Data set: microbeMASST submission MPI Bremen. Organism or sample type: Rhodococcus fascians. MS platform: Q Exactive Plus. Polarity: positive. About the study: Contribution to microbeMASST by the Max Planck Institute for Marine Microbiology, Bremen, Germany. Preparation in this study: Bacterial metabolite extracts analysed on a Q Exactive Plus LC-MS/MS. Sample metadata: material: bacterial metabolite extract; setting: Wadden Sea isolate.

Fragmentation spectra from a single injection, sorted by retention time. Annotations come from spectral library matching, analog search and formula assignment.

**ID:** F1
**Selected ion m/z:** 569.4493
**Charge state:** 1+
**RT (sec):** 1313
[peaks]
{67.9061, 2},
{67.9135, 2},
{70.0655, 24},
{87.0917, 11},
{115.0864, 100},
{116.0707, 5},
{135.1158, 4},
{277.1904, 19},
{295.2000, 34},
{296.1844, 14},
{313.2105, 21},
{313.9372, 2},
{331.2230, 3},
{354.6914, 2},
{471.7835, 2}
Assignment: C32H61N2O6+; most likely C32H60N2O6 as [M+H]+. No structure assigned. Class: Carboxylic acids and derivatives. (p = 0.93).
Assigned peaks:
- 313.2105 C16H29N2O4+
- 296.1844 C16H26NO4+
- 295.2000 C16H27N2O3+
- 277.1904 C16H25N2O2+
- 116.0707 C5H10NO2+
- 115.0864 C5H11N2O+
- 87.0917 C4H11N2+
- 70.0655 C4H8N+

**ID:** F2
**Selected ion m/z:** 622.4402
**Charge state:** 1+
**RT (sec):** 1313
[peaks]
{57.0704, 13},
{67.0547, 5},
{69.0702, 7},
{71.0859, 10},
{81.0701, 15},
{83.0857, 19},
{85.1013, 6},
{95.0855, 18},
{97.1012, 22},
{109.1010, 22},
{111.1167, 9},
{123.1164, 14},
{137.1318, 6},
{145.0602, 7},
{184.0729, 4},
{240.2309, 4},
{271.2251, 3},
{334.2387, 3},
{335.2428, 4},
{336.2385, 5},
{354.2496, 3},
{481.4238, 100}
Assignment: Lipid: PE 27:0 (C32H64NO8P, [M+H]+). Sum composition; the individual chains are not resolved.
Assigned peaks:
- 481.4238 C30H57O4+
- 137.1318 C10H17+
- 111.1167 C8H15+
- 109.1010 C8H13+
- 97.1012 C7H13+
- 95.0855 C7H11+
- 85.1013 C6H13+
- 83.0857 C6H11+
- 81.0701 C6H9+
- 71.0859 C5H11+
- 69.0702 C5H9+
- 67.0547 C5H7+
- 57.0704 C4H9+

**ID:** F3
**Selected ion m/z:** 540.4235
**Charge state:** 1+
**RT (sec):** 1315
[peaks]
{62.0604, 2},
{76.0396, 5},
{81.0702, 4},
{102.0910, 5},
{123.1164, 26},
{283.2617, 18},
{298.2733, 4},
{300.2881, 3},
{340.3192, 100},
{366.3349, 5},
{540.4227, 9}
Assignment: The ion is C31H58NO6+. Class: Fatty Acyls. (p = 0.99).
Assigned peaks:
- 540.4227 precursor
- 366.3349 C23H44NO2+
- 340.3192 C21H42NO2+
- 283.2617 C18H35O2+
- 102.0910 C5H12NO+
- 81.0702 C6H9+
- 76.0396 C2H6NO2+

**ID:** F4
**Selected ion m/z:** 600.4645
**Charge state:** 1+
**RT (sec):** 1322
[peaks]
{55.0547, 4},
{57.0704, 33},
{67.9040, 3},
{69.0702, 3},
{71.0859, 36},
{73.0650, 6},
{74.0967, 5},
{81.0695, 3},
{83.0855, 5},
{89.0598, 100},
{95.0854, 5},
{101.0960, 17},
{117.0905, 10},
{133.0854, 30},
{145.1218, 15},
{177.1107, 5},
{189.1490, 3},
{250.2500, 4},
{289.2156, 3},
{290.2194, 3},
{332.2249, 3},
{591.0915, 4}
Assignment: C30H62O10, [M+NH4]+: Polidocanol or an isomer (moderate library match). CCCCCCCCCCCCOCCOCCOCCOCCOCCOCCOCCOCCOCCO The spectrum does not place double bonds or branches.
Assigned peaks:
- 133.0854 C6H13O3+
- 117.0905 C6H13O2+
- 89.0598 C4H9O2+
- 73.0650 C4H9O+
- 71.0859 C5H11+
- 57.0704 C4H9+

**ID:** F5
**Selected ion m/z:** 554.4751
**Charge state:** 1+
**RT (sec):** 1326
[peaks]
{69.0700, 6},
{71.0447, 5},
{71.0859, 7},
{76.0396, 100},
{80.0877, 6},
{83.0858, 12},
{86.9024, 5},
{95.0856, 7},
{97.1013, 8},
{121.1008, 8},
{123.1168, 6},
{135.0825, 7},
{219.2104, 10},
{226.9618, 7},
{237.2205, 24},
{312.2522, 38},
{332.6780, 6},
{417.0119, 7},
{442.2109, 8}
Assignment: The ion is C33H64NO5+. Class: Carboxylic acids and derivatives. (p = 1.00).
Assigned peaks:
- 312.2522 C18H34NO3+
- 237.2205 C16H29O+
- 219.2104 C16H27+
- 121.1008 C9H13+
- 97.1013 C7H13+
- 95.0856 C7H11+
- 83.0858 C6H11+
- 76.0396 C2H6NO2+
- 71.0859 C5H11+
- 69.0700 C5H9+

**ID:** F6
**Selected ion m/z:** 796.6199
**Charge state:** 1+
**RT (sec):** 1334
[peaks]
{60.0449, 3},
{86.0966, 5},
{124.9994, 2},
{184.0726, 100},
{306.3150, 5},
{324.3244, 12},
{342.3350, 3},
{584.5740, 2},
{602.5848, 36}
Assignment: Level 3: PC O-38:4 | C46H86NO7P | [M+H]+. Sum composition; the individual chains are not resolved.
Assigned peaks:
- 602.5848 C40H76NO2+
- 324.3244 C21H42NO+
- 306.3150 C21H40N+
- 184.0726 C5H15NO4P+
- 86.0966 C5H12N+

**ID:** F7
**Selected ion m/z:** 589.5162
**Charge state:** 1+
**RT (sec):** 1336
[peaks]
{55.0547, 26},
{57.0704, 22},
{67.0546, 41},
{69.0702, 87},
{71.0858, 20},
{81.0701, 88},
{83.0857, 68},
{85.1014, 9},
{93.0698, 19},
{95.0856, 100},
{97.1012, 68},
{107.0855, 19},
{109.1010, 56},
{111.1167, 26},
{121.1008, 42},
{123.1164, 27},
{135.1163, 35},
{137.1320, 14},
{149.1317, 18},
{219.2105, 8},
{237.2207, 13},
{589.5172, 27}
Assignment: The ion is C38H69O4+. Class: Glycerolipids. (p = 0.99).
Assigned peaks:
- 589.5172 precursor
- 237.2207 C16H29O+
- 219.2105 C16H27+
- 149.1317 C11H17+
- 137.1320 C10H17+
- 135.1163 C10H15+
- 121.1008 C9H13+
- 111.1167 C8H15+
- 109.1010 C8H13+
- 107.0855 C8H11+
- 97.1012 C7H13+
- 95.0856 C7H11+
- 93.0698 C7H9+
- 85.1014 C6H13+
- 83.0857 C6H11+
- 81.0701 C6H9+
- 71.0858 C5H11+
- 69.0702 C5H9+
- 67.0546 C5H7+
- 57.0704 C4H9+
- 55.0547 C4H7+

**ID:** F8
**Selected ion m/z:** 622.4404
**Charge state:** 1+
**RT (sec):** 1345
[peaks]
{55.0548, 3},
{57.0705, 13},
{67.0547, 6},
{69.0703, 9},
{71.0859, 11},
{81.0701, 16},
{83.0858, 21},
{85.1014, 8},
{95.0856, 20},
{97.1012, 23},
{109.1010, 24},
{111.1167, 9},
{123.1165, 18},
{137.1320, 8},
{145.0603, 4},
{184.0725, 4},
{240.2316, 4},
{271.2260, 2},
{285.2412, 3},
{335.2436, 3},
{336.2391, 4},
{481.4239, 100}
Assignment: Lipid: PE 27:0 (C32H64NO8P, [M+H]+).
Assigned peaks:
- 481.4239 C30H57O4+
- 240.2316 C15H30NO+
- 137.1320 C10H17+
- 111.1167 C8H15+
- 109.1010 C8H13+
- 97.1012 C7H13+
- 95.0856 C7H11+
- 85.1014 C6H13+
- 83.0858 C6H11+
- 81.0701 C6H9+
- 71.0859 C5H11+
- 69.0703 C5H9+
- 67.0547 C5H7+
- 57.0705 C4H9+

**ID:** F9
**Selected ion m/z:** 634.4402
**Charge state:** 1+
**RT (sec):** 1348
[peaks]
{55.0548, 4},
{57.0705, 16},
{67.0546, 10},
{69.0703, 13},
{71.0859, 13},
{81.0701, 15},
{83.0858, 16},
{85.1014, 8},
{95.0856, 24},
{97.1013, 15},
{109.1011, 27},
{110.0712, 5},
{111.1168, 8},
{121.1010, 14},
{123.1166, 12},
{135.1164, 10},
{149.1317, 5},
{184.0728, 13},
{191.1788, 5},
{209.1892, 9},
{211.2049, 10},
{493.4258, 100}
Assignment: The ion is C33H65NO8P+. Class: Glycerophospholipids. (p = 0.99).
Assigned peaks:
- 493.4258 C31H57O4+
- 211.2049 C14H27O+
- 209.1892 C14H25O+
- 191.1788 C14H23+
- 184.0728 C5H15NO4P+
- 149.1317 C11H17+
- 135.1164 C10H15+
- 121.1010 C9H13+
- 111.1168 C8H15+
- 109.1011 C8H13+
- 97.1013 C7H13+
- 95.0856 C7H11+
- 85.1014 C6H13+
- 83.0858 C6H11+
- 81.0701 C6H9+
- 71.0859 C5H11+
- 69.0703 C5H9+
- 67.0546 C5H7+
- 57.0705 C4H9+
- 55.0548 C4H7+

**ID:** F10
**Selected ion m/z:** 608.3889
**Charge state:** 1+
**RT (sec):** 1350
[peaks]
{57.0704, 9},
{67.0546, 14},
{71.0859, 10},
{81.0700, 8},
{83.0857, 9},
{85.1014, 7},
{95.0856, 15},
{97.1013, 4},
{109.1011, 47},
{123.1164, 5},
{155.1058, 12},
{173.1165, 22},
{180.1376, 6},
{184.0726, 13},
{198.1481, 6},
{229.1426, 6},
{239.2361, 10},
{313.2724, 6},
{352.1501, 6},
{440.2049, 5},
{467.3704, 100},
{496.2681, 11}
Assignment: The ion is C30H59NO9P+. Class: Glycerophospholipids. (p = 0.99).
Assigned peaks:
- 496.2681 C22H43NO9P+
- 467.3704 C28H51O5+
- 440.2049 C18H35NO9P+
- 352.1501 C14H27NO7P+
- 313.2724 C19H37O3+
- 239.2361 C16H31O+
- 229.1426 C12H21O4+
- 198.1481 C11H20NO2+
- 184.0726 C5H15NO4P+
- 180.1376 C11H18NO+
- 173.1165 C9H17O3+
- 155.1058 C9H15O2+
- 109.1011 C8H13+
- 97.1013 C7H13+
- 95.0856 C7H11+
- 85.1014 C6H13+
- 83.0857 C6H11+
- 81.0700 C6H9+
- 71.0859 C5H11+
- 67.0546 C5H7+
- 57.0704 C4H9+

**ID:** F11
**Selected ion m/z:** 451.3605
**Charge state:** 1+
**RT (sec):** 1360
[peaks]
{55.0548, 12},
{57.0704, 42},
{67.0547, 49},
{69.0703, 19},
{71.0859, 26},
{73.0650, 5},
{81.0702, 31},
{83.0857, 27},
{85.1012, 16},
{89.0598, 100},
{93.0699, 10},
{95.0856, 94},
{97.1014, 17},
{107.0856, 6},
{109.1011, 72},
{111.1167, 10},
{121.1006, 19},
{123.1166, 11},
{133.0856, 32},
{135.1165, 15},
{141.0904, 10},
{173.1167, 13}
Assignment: The ion is C24H51O7+. Another ion of the same compound would help confirm this. (p = 0.97).
Assigned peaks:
- 173.1167 C9H17O3+
- 141.0904 C8H13O2+
- 135.1165 C10H15+
- 121.1006 C9H13+
- 111.1167 C8H15+
- 109.1011 C8H13+
- 107.0856 C8H11+
- 97.1014 C7H13+
- 95.0856 C7H11+
- 93.0699 C7H9+
- 85.1012 C6H13+
- 83.0857 C6H11+
- 81.0702 C6H9+
- 73.0650 C4H9O+
- 71.0859 C5H11+
- 69.0703 C5H9+
- 67.0547 C5H7+
- 57.0704 C4H9+
- 55.0548 C4H7+

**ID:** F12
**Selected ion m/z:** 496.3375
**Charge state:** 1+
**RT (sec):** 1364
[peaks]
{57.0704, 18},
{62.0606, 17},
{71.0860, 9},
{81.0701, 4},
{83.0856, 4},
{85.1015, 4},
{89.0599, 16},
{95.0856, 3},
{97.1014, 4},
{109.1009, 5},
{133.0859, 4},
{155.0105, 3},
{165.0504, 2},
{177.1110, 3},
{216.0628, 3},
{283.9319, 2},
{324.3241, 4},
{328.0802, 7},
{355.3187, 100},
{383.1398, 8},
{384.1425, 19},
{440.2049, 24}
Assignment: [M+H]+ of LPE 19:0, C24H50NO7P (rule-based lipid annotation).
Assigned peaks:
- 355.3187 C22H43O3+
- 109.1009 C8H13+
- 81.0701 C6H9+
- 71.0860 C5H11+
- 62.0606 C2H8NO+
- 57.0704 C4H9+
